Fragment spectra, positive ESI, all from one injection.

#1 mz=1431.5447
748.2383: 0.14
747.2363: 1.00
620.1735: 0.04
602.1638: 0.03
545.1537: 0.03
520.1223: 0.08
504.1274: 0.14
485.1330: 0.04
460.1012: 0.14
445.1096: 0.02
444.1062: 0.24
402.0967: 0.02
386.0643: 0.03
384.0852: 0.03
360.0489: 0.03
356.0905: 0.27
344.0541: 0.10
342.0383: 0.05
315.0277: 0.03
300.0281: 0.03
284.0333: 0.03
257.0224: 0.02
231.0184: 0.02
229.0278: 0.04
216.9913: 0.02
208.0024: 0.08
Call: Unassigned. It comes off at 5.5 min.

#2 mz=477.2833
459.2729: 0.19 "C27H39O6+ (H2O lost)"
399.2520: 0.39 "C25H35O4+ (C2H6O3 lost)"
381.2415: 0.28 "C25H33O3+ (C2H8O4 lost)"
363.2312: 0.18 "C25H31O2+"
209.1168: 0.94 "C12H17O3+"
205.1584: 0.26 "C14H21O+"
195.1012: 0.49 "C11H15O3+"
187.1479: 1.00 "C14H19+"
173.0958: 0.21 "C12H13O+"
161.1322: 0.25 "C12H17+"
159.1166: 0.20 "C12H15+"
151.0751: 0.23 "C9H11O2+"
147.1165: 0.16 "C11H15+"
145.1009: 0.28 "C11H13+"
137.0959: 0.18 "C9H13O+"
135.1166: 0.41 "C10H15+"
135.0802: 0.74 "C9H11O+"
133.1011: 0.24 "C10H13+"
131.0854: 0.17 "C10H11+"
127.0751: 0.27 "C7H11O2+"
121.1010: 0.17 "C9H13+"
119.0854: 0.23 "C9H11+"
109.1011: 0.15 "C8H13+"
107.0854: 0.26 "C8H11+"
105.0698: 0.18 "C8H9+"
95.0854: 0.28 "C7H11+"
93.0698: 0.25 "C7H9+"
81.0698: 0.26 "C6H9+"
Call: Ion C27H41O7+, likely [M+H]+ of C27H40O7; structure open. Estimated probability 0.85. It comes off at 5.7 min.

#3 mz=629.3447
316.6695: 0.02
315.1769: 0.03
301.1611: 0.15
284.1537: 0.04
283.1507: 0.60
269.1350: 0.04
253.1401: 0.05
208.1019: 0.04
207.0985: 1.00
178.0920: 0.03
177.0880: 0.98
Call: No confident match or formula. It comes off at 5.5 min.

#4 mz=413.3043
413.3042: 1.00 "C27H41O3+ precursor"
396.2959: 0.06
395.2935: 0.28 "C27H39O2+ (H2O lost)"
335.2366: 0.05 "C24H31O+ (C3H10O2 lost)"
299.2361: 0.06 "C21H31O+"
271.2050: 0.12 "C19H27O+"
269.1894: 0.18 "C19H25O+"
253.1945: 0.10 "C19H25+"
251.1787: 0.08 "C19H23+"
214.1070: 0.06
173.1321: 0.07 "C13H17+"
171.1163: 0.05 "C13H15+"
161.1321: 0.05 "C12H17+"
159.1165: 0.06 "C12H15+"
157.1009: 0.05 "C12H13+"
147.1165: 0.04 "C11H15+"
145.1011: 0.05 "C11H13+"
125.0959: 0.12 "C8H13O+"
121.1010: 0.04 "C9H13+"
109.1010: 0.05 "C8H13+"
109.0646: 0.16 "C7H9O+"
107.0854: 0.05 "C8H11+"
99.0802: 0.06 "C6H11O+"
97.0646: 0.24 "C6H9O+"
95.0853: 0.05 "C7H11+"
85.0646: 0.06 "C5H9O+"
81.0697: 0.09 "C6H9+"
69.0699: 0.08 "C5H9+"
Call: Composition C27H41O3+; not identified further. Estimated probability 1.00. It comes off at 5.4 min.

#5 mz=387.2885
387.2906: 0.88 "C25H39O3+ precursor"
369.2788: 1.00 "C25H37O2+ (H2O lost)"
351.2682: 0.25 "C25H35O+ (2 H2O lost)"
295.2411: 0.28 "C22H31+ (C3H8O3 lost)"
213.1636: 0.19 "C16H21+"
199.1476: 0.24 "C15H19+"
185.1322: 0.24 "C14H17+"
173.1322: 0.28 "C13H17+"
171.1165: 0.22 "C13H15+"
163.1479: 0.24 "C12H19+"
161.1320: 0.29 "C12H17+"
159.1165: 0.37 "C12H15+"
149.1321: 0.36 "C11H17+"
147.1165: 0.37 "C11H15+"
145.1009: 0.33 "C11H13+"
135.1166: 0.42 "C10H15+"
133.1009: 0.34 "C10H13+"
123.1166: 0.58 "C9H15+"
121.1010: 0.48 "C9H13+"
119.0853: 0.35 "C9H11+"
109.1010: 0.62 "C8H13+"
107.0853: 0.54 "C8H11+"
105.0698: 0.26 "C8H9+"
95.0854: 0.80 "C7H11+"
93.0697: 0.37 "C7H9+"
81.0698: 0.78 "C6H9+"
69.0699: 0.19 "C5H9+"
67.0542: 0.19 "C5H7+"
Call: Composition C25H39O3+; not identified further. Estimated probability 1.00. It comes off at 5.5 min.

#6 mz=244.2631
244.2630: 1.00 "C15H34NO+ precursor"
203.1069: 0.01
199.1481: 0.01
187.1110: 0.02
171.1163: 0.02
161.1321: 0.01
144.1018: 0.01
133.1012: 0.01
132.0654: 0.02
130.0860: 0.01
120.0805: 0.01
114.0548: 0.05
105.0544: 0.01
95.0853: 0.01
85.1010: 0.07 "C6H13+"
81.0698: 0.01
71.0855: 0.12 "C5H11+"
70.0650: 0.01 "C4H8N+"
69.0699: 0.01
62.0602: 0.22 "C2H8NO+"
57.0701: 0.14 "C4H9+"
Call: Ion C15H34NO+, likely [M+H]+ of C15H33NO; structure open. Estimated probability 0.96. It comes off at 5.4 min.
Ranked candidates for C15H33NO [M+H]+: 2-(tridecan-2-ylamino)ethanol, CCCCCCCCCCCC(C)NCCO (0.15); something else (0.85)

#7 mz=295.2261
277.2156: 1.00 "C18H29O2+ (H2O lost)"
259.2053: 0.25 "C18H27O+ (2 H2O lost)"
241.1945: 0.19 "C18H25+ (3 H2O lost)"
217.1946: 0.30 "C16H25+ (C2H6O3 lost)"
207.1374: 0.23 "C13H19O2+ (C5H12O lost)"
175.1115: 0.19
171.1164: 0.21
163.1477: 0.23 "C12H19+"
161.1321: 0.22 "C12H17+"
149.1322: 0.27 "C11H17+"
147.1165: 0.41 "C11H15+"
135.1165: 0.28 "C10H15+"
133.1009: 0.42 "C10H13+"
131.0853: 0.17 "C10H11+"
123.1166: 0.30 "C9H15+"
121.1010: 0.50 "C9H13+"
119.0853: 0.38 "C9H11+"
109.1010: 0.42 "C8H13+"
107.0853: 0.47 "C8H11+"
105.0697: 0.32 "C8H9+"
95.0853: 0.59 "C7H11+"
93.0697: 0.83 "C7H9+"
91.0540: 0.25 "C7H7+"
83.0854: 0.23 "C6H11+"
81.0697: 0.84 "C6H9+"
79.0541: 0.32 "C6H7+"
69.0698: 0.35 "C5H9+"
67.0542: 0.70 "C5H7+"
Call: Composition C18H31O3+; not identified further. Estimated probability 1.00. It comes off at 5.4 min.

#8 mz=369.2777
369.2773: 1.00 "C25H37O2+ precursor"
351.2671: 0.20 "C25H35O+ (H2O lost)"
215.1431: 0.05 "C15H19O+"
187.1480: 0.05 "C14H19+"
173.1322: 0.07 "C13H17+"
161.1322: 0.07 "C12H17+"
161.0955: 0.05 "C11H13O+"
159.1165: 0.10 "C12H15+"
157.1008: 0.05 "C12H13+"
149.1321: 0.06 "C11H17+"
149.0959: 0.06 "C10H13O+"
147.1166: 0.10 "C11H15+"
145.1008: 0.08 "C11H13+"
137.0959: 0.05 "C9H13O+"
135.1166: 0.10 "C10H15+"
135.0802: 0.05 "C9H11O+"
133.1009: 0.10 "C10H13+"
123.1166: 0.07 "C9H15+"
121.1009: 0.14 "C9H13+"
119.0854: 0.12 "C9H11+"
109.1010: 0.15 "C8H13+"
107.0853: 0.17 "C8H11+"
105.0697: 0.09 "C8H9+"
95.0854: 0.19 "C7H11+"
93.0697: 0.13 "C7H9+"
81.0698: 0.19 "C6H9+"
69.0698: 0.05 "C5H9+"
67.0542: 0.05 "C5H7+"
Call: Composition C25H37O2+; not identified further. Estimated probability 1.00. It comes off at 5.5 min.

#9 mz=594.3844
594.3847: 0.39 "C30H52N5O7+ precursor"
566.3903: 0.04 "C29H52N5O6+ (CO lost)"
481.3007: 0.58 "C24H41N4O6+"
467.2844: 0.04 "C23H39N4O6+"
453.3060: 0.64 "C23H41N4O5+"
439.2904: 0.05 "C22H39N4O5+"
368.2547: 0.13
340.2220: 0.12 "C17H30N3O4+"
283.1646: 0.06 "C14H23N2O4+"
279.2059: 0.04
271.1647: 0.15 "C13H23N2O4+"
255.1698: 0.06 "C13H23N2O3+"
212.1277: 0.13 "C11H18NO3+"
210.1485: 0.03
199.1437: 0.20 "C10H19N2O2+"
194.1172: 1.00 "C11H16NO2+"
186.1122: 0.05 "C9H16NO3+"
184.1329: 0.04 "C10H18NO2+"
182.1173: 0.05 "C10H16NO2+"
175.1074: 0.14 "C7H15N2O3+"
166.1223: 0.06 "C10H16NO+"
157.0968: 0.44 "C7H13N2O2+"
114.0547: 0.71 "C5H8NO2+"
86.0962: 0.14 "C5H12N+"
86.0598: 0.15 "C4H8NO+"
70.0651: 0.05 "C4H8N+"
69.0698: 0.04
58.0653: 0.26 "C3H8N+"
Call: Composition C30H52N5O7+; not identified further. Class: Peptidomimetics. Estimated probability 1.00. It comes off at 5.5 min.

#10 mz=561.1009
561.1010: 1.00 "C29H21O12+ precursor"
544.0936: 0.10
543.0912: 0.60 "C29H19O11+ (H2O lost)"
525.0805: 0.25 "C29H17O10+ (2 H2O lost)"
515.0961: 0.19 "C28H19O10+ (CH2O2 lost)"
507.0690: 0.06 "C29H15O9+ (3 H2O lost)"
499.1013: 0.25 "C28H19O9+ (CH2O3 lost)"
498.0892: 0.08
497.0857: 0.47 "C28H17O9+ (CH2O2 + H2O lost)"
487.1018: 0.06 "C27H19O9+ (C2H2O3 lost)"
482.0657: 0.07
481.0905: 0.35 "C28H17O8+ (CH4O4 lost)"
479.0751: 0.07 "C28H15O8+ (CH6O4 lost)"
475.1018: 0.06 "C26H19O9+ (C3H2O3 lost)"
471.1073: 0.08 "C27H19O8+ (C2H2O4 lost)"
469.0909: 0.11 "C27H17O8+ (C2H4O4 lost)"
453.0980: 0.09
451.0820: 0.08 "C27H15O7+"
325.0335: 0.12 "C17H9O7+"
317.1707: 0.08
316.6692: 0.30
289.0700: 0.05 "C15H13O6+"
285.0388: 0.14 "C15H9O6+"
273.0388: 0.27 "C14H9O6+"
271.0597: 0.07 "C15H11O5+"
245.0440: 0.15 "C13H9O5+"
217.0496: 0.06 "C12H9O4+"
203.0336: 0.06 "C11H7O4+"
Call: Composition C29H21O12+; not identified further. Estimated probability 0.99. It comes off at 5.7 min.

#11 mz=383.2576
383.2569: 0.72 "C25H35O3+ precursor"
365.2468: 0.35 "C25H33O2+ (H2O lost)"
249.1467: 0.20
243.1357: 0.19
231.1375: 0.34 "C15H19O2+"
213.1631: 0.28 "C16H21+"
213.1272: 0.22 "C15H17O+"
203.1426: 0.22 "C14H19O+"
201.1634: 0.17 "C15H21+"
199.1478: 0.18 "C15H19+"
185.1321: 0.19 "C14H17+"
171.1163: 0.20 "C13H15+"
161.1320: 0.19 "C12H17+"
159.1164: 0.27 "C12H15+"
157.1008: 0.36 "C12H13+"
147.1165: 0.24 "C11H15+"
145.1009: 0.28 "C11H13+"
135.1166: 0.65 "C10H15+"
133.1009: 0.85 "C10H13+"
121.1009: 0.28 "C9H13+"
119.0853: 0.36 "C9H11+"
109.1010: 0.29 "C8H13+"
107.0853: 0.54 "C8H11+"
105.0697: 0.28 "C8H9+"
95.0853: 1.00 "C7H11+"
93.0697: 0.83 "C7H9+"
81.0697: 0.42 "C6H9+"
67.0542: 0.22
Call: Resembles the [M+H-H2O]+ spectrum of terpestacin (CC1=CCC2(C)C(=O)C(O)=C(C(C)CO)C2CC=C(C)C(O)CCC(C)=CCC1, m/z 385.2737); the precursor differs by -H2. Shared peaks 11, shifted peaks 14. That gives C25H35O3+. The scaffold is a hypothesis. It comes off at 5.3 min.

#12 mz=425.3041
425.3085: 0.37 "C28H41O3+ precursor"
407.2955: 0.22
407.2563: 0.46
283.1688: 0.77 "C19H23O2+"
265.1587: 0.35 "C19H21O+"
255.1739: 0.30 "C18H23O+"
245.1531: 0.60 "C16H21O2+"
237.1635: 0.26 "C18H21+"
225.1270: 0.44 "C16H17O+"
223.1476: 0.30 "C17H19+"
197.1319: 0.57 "C15H17+"
195.1167: 0.24 "C15H15+"
183.1166: 0.27 "C14H15+"
157.1009: 0.29 "C12H13+"
145.1009: 0.23 "C11H13+"
135.1167: 0.25 "C10H15+"
123.1167: 0.75 "C9H15+"
119.0853: 0.24 "C9H11+"
113.0594: 0.36 "C6H9O2+"
109.1011: 0.32 "C8H13+"
107.0854: 0.41 "C8H11+"
97.0647: 0.22 "C6H9O+"
95.0854: 0.56 "C7H11+"
93.0698: 0.27 "C7H9+"
85.0647: 0.64 "C5H9O+"
81.0698: 1.00 "C6H9+"
69.0699: 0.25 "C5H9+"
67.0543: 0.27 "C5H7+"
Call: Composition C28H41O3+; not identified further. Estimated probability 0.98. It comes off at 5.3 min.

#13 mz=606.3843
606.3842: 0.55 "C31H52N5O7+ precursor"
482.3037: 0.07
481.3008: 0.43 "C24H41N4O6+"
479.2851: 0.25
454.3089: 0.07
453.3062: 0.50 "C23H41N4O5+"
451.2903: 0.14
368.2538: 0.10 "C19H34N3O4+"
340.2222: 0.12 "C17H30N3O4+"
271.1648: 0.14 "C13H23N2O4+"
269.1491: 0.07
212.1280: 0.15 "C11H18NO3+"
211.1437: 0.30 "C11H19N2O2+"
195.1207: 0.06
194.1172: 1.00 "C11H16NO2+"
184.1330: 0.06 "C10H18NO2+"
184.0968: 0.08
182.1172: 0.07 "C10H16NO2+"
175.1074: 0.15 "C7H15N2O3+"
166.1223: 0.06 "C10H16NO+"
157.0968: 0.45 "C7H13N2O2+"
155.0811: 0.14
114.0548: 0.76 "C5H8NO2+"
100.1119: 0.14
98.0963: 0.26 "C6H12N+"
86.0599: 0.21 "C4H8NO+"
70.0651: 0.07 "C4H8N+"
58.0653: 0.26 "C3H8N+"
Call: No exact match. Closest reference: Destruxin B, CCC(C)C1NC(=O)C2CCCN2C(=O)C(CC(C)C)OC(=O)CCNC(=O)C(C)N(C)C(=O)C(C(C)C)N(C)C1=O ([M+H]+ 594.3861), shifted by +12.0000 (+C). (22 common, 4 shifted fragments) Likely C31H51N5O7, observed as [M+H]+. The scaffold is a hypothesis. It comes off at 5.7 min.

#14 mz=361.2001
361.1995: 0.23 "C21H29O5+ precursor"
344.1928: 0.15
343.1895: 1.00 "C21H27O4+ (H2O lost)"
325.1794: 0.40 "C21H25O3+ (2 H2O lost)"
315.1946: 0.12 "C20H27O3+ (CH2O2 lost)"
307.1687: 0.16 "C21H23O2+ (3 H2O lost)"
297.1841: 0.31 "C20H25O2+ (CH2O2 + H2O lost)"
279.1736: 0.15 "C20H23O+ (CH6O4 lost)"
221.1528: 0.13 "C14H21O2+"
221.1166: 0.10 "C13H17O3+"
215.1426: 0.13 "C15H19O+"
203.1427: 0.32 "C14H19O+"
201.1271: 0.13 "C14H17O+"
201.0907: 0.15 "C13H13O2+"
175.1478: 0.13 "C13H19+"
147.1165: 0.21 "C11H15+"
145.1009: 0.19 "C11H13+"
141.0544: 0.16 "C7H9O3+"
133.1010: 0.11 "C10H13+"
123.0438: 0.85 "C7H7O2+"
121.1010: 0.15 "C9H13+"
119.0853: 0.14 "C9H11+"
109.1010: 0.11 "C8H13+"
107.0853: 0.11 "C8H11+"
95.0854: 0.22 "C7H11+"
95.0490: 0.26 "C6H7O+"
81.0697: 0.16 "C6H9+"
67.0542: 0.11 "C5H7+"
Call: Composition C21H29O5+; not identified further. Class: Prenol lipids. Estimated probability 1.00. It comes off at 5.3 min.

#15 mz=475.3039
475.3062: 0.50 "C28H43O6+ precursor"
458.2991: 0.17
457.2953: 1.00 "C28H41O5+ (H2O lost)"
439.2837: 0.52 "C28H39O4+ (2 H2O lost)"
421.2748: 0.19
399.2524: 0.22 "C25H35O4+ (C3H8O2 lost)"
381.2411: 0.15 "C25H33O3+ (C3H10O3 lost)"
327.2310: 0.26 "C22H31O2+"
297.1838: 0.57 "C20H25O2+"
279.1746: 0.10
173.0957: 0.12 "C12H13O+"
147.1166: 0.11 "C11H15+"
145.1009: 0.18 "C11H13+"
137.0595: 0.60 "C8H9O2+"
123.0802: 0.14 "C8H11O+"
121.1009: 0.12 "C9H13+"
113.0595: 0.79 "C6H9O2+"
111.0802: 0.16 "C7H11O+"
109.1010: 0.10 "C8H13+"
103.0388: 0.13 "C4H7O3+"
97.0646: 0.11 "C6H9O+"
95.0854: 0.13 "C7H11+"
95.0489: 0.24 "C6H7O+"
93.0698: 0.10 "C7H9+"
85.0646: 0.99 "C5H9O+"
81.0698: 0.11 "C6H9+"
71.0491: 0.12 "C4H7O+"
67.0542: 0.22 "C5H7+"
Call: Composition C28H43O6+; not identified further. Estimated probability 0.99. It comes off at 5.3 min.

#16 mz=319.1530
319.1531: 1.00 "C18H23O5+ precursor"
302.1461: 0.01
301.1425: 0.12 "C18H21O4+ (H2O lost)"
283.1314: 0.01 "C18H19O3+ (2 H2O lost)"
272.0800: 0.02
264.0985: 0.02 "C14H16O5+•"
258.1569: 0.01
257.1531: 0.08 "C17H21O2+ (CH2O3 lost)"
247.0927: 0.01
246.0881: 0.10 "C14H14O4+•"
245.0800: 0.02 "C14H13O4+ (C4H10O lost)"
229.1583: 0.02 "C16H21O+ (C2H2O4 lost)"
219.0645: 0.01 "C12H11O4+"
201.1273: 0.01 "C14H17O+"
197.0441: 0.10 "C9H9O5+"
179.0334: 0.04 "C9H7O4+"
178.0983: 0.01
177.0904: 0.01 "C11H13O2+"
171.0284: 0.02 "C7H7O5+"
135.1166: 0.01 "C10H15+"
133.1009: 0.01 "C10H13+"
121.0644: 0.01 "C8H9O+"
95.0489: 0.01 "C6H7O+"
93.0697: 0.01 "C7H9+"
81.0698: 0.01 "C6H9+"
79.0541: 0.02 "C6H7+"
67.0542: 0.01 "C5H7+"
60.0446: 0.04
Call: Ion C18H23O5+, likely [M+H]+ of C18H22O5; structure open. Estimated probability 0.93. It comes off at 5.6 min.

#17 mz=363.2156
363.2155: 1.00 "C21H31O5+ precursor"
346.2085: 0.13
345.2051: 0.86 "C21H29O4+ (H2O lost)"
327.1946: 0.51 "C21H27O3+ (2 H2O lost)"
317.2103: 0.13 "C20H29O3+ (CH2O2 lost)"
309.1841: 0.34 "C21H25O2+ (3 H2O lost)"
299.1998: 0.18 "C20H27O2+ (CH2O2 + H2O lost)"
281.1892: 0.16 "C20H25O+ (CH6O4 lost)"
247.1318: 0.14 "C15H19O3+"
229.1219: 0.12 "C15H17O2+"
223.1687: 0.55 "C14H23O2+"
221.1523: 0.12 "C14H21O2+"
221.1165: 0.16 "C13H17O3+"
219.1010: 0.18 "C13H15O3+"
211.1112: 0.14
205.1582: 0.29 "C14H21O+"
203.1063: 0.12 "C13H15O2+"
201.0906: 0.26 "C13H13O2+"
187.1475: 0.12 "C14H19+"
185.0957: 0.12 "C13H13O+"
141.0543: 0.24 "C7H9O3+"
123.0438: 0.74 "C7H7O2+"
119.0852: 0.12 "C9H11+"
109.1010: 0.13 "C8H13+"
107.0854: 0.25 "C8H11+"
95.0853: 0.26 "C7H11+"
95.0490: 0.24 "C6H7O+"
81.0698: 0.24 "C6H9+"
Call: Composition C21H31O5+; not identified further. Estimated probability 1.00. It comes off at 5.4 min.

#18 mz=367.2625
367.2619: 1.00 "C25H35O2+ precursor"
349.2516: 0.16 "C25H33O+ (H2O lost)"
339.2670: 0.04 "C24H35O+ (CO lost)"
321.2563: 0.04 "C24H33+ (CH2O2 lost)"
267.2105: 0.03 "C20H27+"
231.1374: 0.04 "C15H19O2+"
213.1630: 0.04 "C16H21+"
213.1272: 0.03 "C15H17O+"
199.1477: 0.04 "C15H19+"
187.1476: 0.03 "C14H19+"
185.1320: 0.04 "C14H17+"
173.1320: 0.03 "C13H17+"
171.1163: 0.03 "C13H15+"
161.1320: 0.03 "C12H17+"
159.1165: 0.05 "C12H15+"
157.1008: 0.04 "C12H13+"
147.1165: 0.05 "C11H15+"
145.1008: 0.04 "C11H13+"
135.1165: 0.04 "C10H15+"
133.1009: 0.05 "C10H13+"
121.1009: 0.06 "C9H13+"
119.0853: 0.06 "C9H11+"
109.1010: 0.05 "C8H13+"
107.0853: 0.07 "C8H11+"
105.0696: 0.03 "C8H9+"
95.0853: 0.07 "C7H11+"
93.0697: 0.04 "C7H9+"
81.0697: 0.06 "C6H9+"
Call: Composition C25H35O2+; not identified further. Estimated probability 1.00. It comes off at 5.6 min.

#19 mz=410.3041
410.3044: 1.00 "C27H40NO2+ precursor"
352.2705: 0.04
351.2673: 0.24 "C25H35O+ (C2H5NO lost)"
269.1892: 0.07 "C19H25O+"
215.1785: 0.04 "C16H23+"
215.1427: 0.06 "C15H19O+"
213.1632: 0.05 "C16H21+"
199.1478: 0.03 "C15H19+"
173.1321: 0.04 "C13H17+"
171.1163: 0.03 "C13H15+"
161.1320: 0.04 "C12H17+"
159.1165: 0.09 "C12H15+"
157.1007: 0.04 "C12H13+"
149.0958: 0.05 "C10H13O+"
147.1165: 0.14 "C11H15+"
145.1009: 0.08 "C11H13+"
135.1165: 0.03 "C10H15+"
133.1009: 0.06 "C10H13+"
121.1010: 0.07 "C9H13+"
119.0853: 0.09 "C9H11+"
109.1010: 0.06 "C8H13+"
107.0853: 0.11 "C8H11+"
105.0697: 0.10 "C8H9+"
95.0853: 0.09 "C7H11+"
93.0697: 0.08 "C7H9+"
85.0646: 0.04 "C5H9O+"
81.0697: 0.07 "C6H9+"
67.0542: 0.03 "C5H7+"
Call: Composition C27H40NO2+; not identified further. Estimated probability 0.93. It comes off at 5.5 min.

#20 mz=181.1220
181.1212: 0.22 "C11H17O2+ precursor"
164.0695: 0.07
163.1114: 0.34 "C11H15O+ (H2O lost)"
163.0750: 0.20
153.0907: 0.05 "C9H13O2+ (C2H4 lost)"
145.1009: 0.25 "C11H13+ (2 H2O lost)"
139.0752: 0.08 "C8H11O2+ (C3H6 lost)"
139.0388: 0.07
135.1166: 0.34 "C10H15+ (CH2O2 lost)"
135.0803: 0.18 "C9H11O+ (C2H6O lost)"
123.0438: 0.07 "C7H7O2+ (C4H10 lost)"
122.1042: 0.06
121.1010: 1.00 "C9H13+ (C2H4O2 lost)"
121.0646: 0.21 "C8H9O+ (C3H8O lost)"
120.0442: 0.25
119.0853: 0.12 "C9H11+ (C2H6O2 lost)"
117.0696: 0.07 "C9H9+ (C2H8O2 lost)"
107.0854: 0.20 "C8H11+ (C3H6O2 lost)"
97.0646: 0.06 "C6H9O+ (C5H8O lost)"
97.0282: 0.08 "C5H5O2+ (C6H12 lost)"
95.0854: 0.06 "C7H11+ (C4H6O2 lost)"
95.0489: 0.07 "C6H7O+ (C5H10O lost)"
93.0697: 0.32 "C7H9+ (C4H8O2 lost)"
83.0490: 0.06 "C5H7O+ (C6H10O lost)"
81.0698: 0.47 "C6H9+"
79.0541: 0.21 "C6H7+"
67.0542: 0.14 "C5H7+"
56.9650: 0.05
Call: Ion C11H17O2+, likely [M+H]+ of C11H16O2; structure open. Estimated probability 0.83. It comes off at 5.4 min.

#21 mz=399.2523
399.2519: 0.76 "C25H35O4+ precursor"
381.2416: 0.66 "C25H33O3+ (H2O lost)"
363.2309: 0.34 "C25H31O2+ (2 H2O lost)"
353.2466: 0.43
335.2361: 1.00
307.2413: 0.56
307.2050: 0.29
297.2569: 0.51
245.1168: 0.24 "C15H17O3+"
217.1219: 0.25 "C14H17O2+"
203.1793: 0.24
201.1633: 0.34 "C15H21+"
199.1114: 0.52 "C14H15O+"
171.1165: 0.44
163.1478: 0.37 "C12H19+"
161.1322: 0.54 "C12H17+"
159.1165: 0.23 "C12H15+"
149.1321: 0.34 "C11H17+"
147.1166: 0.24 "C11H15+"
135.1166: 0.48 "C10H15+"
133.1010: 0.26 "C10H13+"
121.1010: 0.36 "C9H13+"
119.0853: 0.27 "C9H11+"
109.1010: 0.32 "C8H13+"
107.0854: 0.49 "C8H11+"
95.0854: 0.49 "C7H11+"
93.0698: 0.34 "C7H9+"
81.0698: 0.36 "C6H9+"
Call: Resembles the [M+H-H2O]+ spectrum of terpestacin (CC1=CCC2(C)C(=O)C(O)=C(C(C)CO)C2CC=C(C)C(O)CCC(C)=CCC1, m/z 385.2737); the precursor differs by +O -H2. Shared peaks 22, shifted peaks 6. That gives C25H35O4+. Treat the relationship as a lead only. It comes off at 5.5 min.

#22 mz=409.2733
409.2726: 0.65 "C27H37O3+ precursor"
391.2620: 0.17 "C27H35O2+ (H2O lost)"
351.2307: 0.06 "C24H31O2+ (C3H6O lost)"
297.2206: 0.36 "C21H29O+"
295.2050: 0.15 "C21H27O+"
268.1774: 0.14
267.1739: 1.00 "C19H23O+"
249.1633: 0.17 "C19H21+"
209.1321: 0.10 "C16H17+"
173.0957: 0.06 "C12H13O+"
171.1164: 0.07 "C13H15+"
159.1165: 0.06 "C12H15+"
157.1008: 0.06 "C12H13+"
145.1010: 0.06 "C11H13+"
143.0853: 0.22 "C11H11+"
133.1010: 0.06 "C10H13+"
123.0802: 0.08 "C8H11O+"
121.1010: 0.06 "C9H13+"
119.0853: 0.06 "C9H11+"
113.0595: 0.39 "C6H9O2+"
107.0853: 0.06 "C8H11+"
97.0647: 0.08 "C6H9O+"
95.0854: 0.06 "C7H11+"
95.0490: 0.08 "C6H7O+"
85.0646: 0.72 "C5H9O+"
71.0491: 0.06 "C4H7O+"
67.0542: 0.17 "C5H7+"
57.0701: 0.05 "C4H9+"
Call: Tentative composition C27H37O3+. Estimated probability 0.55. It comes off at 5.6 min.

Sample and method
Source: Alternaria
Mass spectrometer: Q Exactive
Sample: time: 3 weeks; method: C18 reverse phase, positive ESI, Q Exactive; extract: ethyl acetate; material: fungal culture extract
Study: Chemical and Genetic Fungal Diversity
Repository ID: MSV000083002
